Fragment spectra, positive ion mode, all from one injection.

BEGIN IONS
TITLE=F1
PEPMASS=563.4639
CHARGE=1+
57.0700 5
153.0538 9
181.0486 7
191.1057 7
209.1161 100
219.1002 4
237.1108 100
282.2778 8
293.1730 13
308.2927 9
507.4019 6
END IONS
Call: Assigned ions: 293.1730 C17H25O4+, 237.1108 C13H17O4+, 209.1161 C12H17O3+, 191.1057 C12H15O2+, 181.0486 C9H9O4+, 153.0538 C8H9O3+. Likely formula C35H62O5 ([M+H]+, ion C35H63O5+). Estimated probability 0.96. Retention time: 826 s.

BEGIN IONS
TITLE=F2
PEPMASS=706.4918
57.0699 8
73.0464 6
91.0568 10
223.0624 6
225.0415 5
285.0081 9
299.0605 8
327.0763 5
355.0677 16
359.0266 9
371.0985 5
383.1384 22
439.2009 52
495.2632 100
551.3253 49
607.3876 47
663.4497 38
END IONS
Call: Not annotated. Retention time: 838 s.

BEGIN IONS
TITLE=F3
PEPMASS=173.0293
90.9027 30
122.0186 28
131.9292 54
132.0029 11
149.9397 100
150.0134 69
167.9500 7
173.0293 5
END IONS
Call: Unassigned. Retention time: 873 s.

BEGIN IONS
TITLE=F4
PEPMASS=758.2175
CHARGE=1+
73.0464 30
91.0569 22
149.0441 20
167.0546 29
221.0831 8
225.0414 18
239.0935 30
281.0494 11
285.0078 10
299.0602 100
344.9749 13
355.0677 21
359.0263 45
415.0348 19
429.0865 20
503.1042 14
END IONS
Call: Unknown. Retention time: 816 s.

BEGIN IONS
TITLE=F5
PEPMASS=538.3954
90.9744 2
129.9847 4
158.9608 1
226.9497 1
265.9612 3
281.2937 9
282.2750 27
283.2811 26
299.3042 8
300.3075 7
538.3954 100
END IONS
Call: No confident match or formula. Retention time: 831 s.

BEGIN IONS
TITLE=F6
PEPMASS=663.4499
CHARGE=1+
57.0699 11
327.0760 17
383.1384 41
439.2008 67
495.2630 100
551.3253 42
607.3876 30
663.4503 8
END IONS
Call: No confident match or formula. Retention time: 841 s.

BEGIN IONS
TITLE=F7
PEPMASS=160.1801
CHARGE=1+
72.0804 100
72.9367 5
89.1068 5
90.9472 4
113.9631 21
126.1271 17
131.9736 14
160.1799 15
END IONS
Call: Peaks explained: 89.1068 C4H13N2+, 72.0804 C4H10N+. Ion formula C8H22N3+; adduct and structure open. Estimated probability 1.00. Retention time: 875 s.

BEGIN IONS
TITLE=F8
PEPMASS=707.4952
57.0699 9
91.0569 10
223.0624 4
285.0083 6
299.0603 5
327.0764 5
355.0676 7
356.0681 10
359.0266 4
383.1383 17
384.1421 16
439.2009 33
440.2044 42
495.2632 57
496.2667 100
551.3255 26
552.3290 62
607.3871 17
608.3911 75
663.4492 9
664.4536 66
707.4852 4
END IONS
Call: Not annotated. Retention time: 839 s.

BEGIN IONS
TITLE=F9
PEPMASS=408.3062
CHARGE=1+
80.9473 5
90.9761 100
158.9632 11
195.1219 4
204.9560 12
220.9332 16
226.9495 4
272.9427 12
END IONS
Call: No confident match or formula. Retention time: 869 s.

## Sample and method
Listed for the study as a whole: environmental samples, Synechococcus
Acquired on: Q Exactive Plus
Preparation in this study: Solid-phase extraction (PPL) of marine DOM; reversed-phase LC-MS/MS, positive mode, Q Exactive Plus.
Method: positive mode MS2, Q Exactive Plus
Material: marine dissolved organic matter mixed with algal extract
Dataset: DOM Inter-Laboratory-LCMS-2021-Lab030
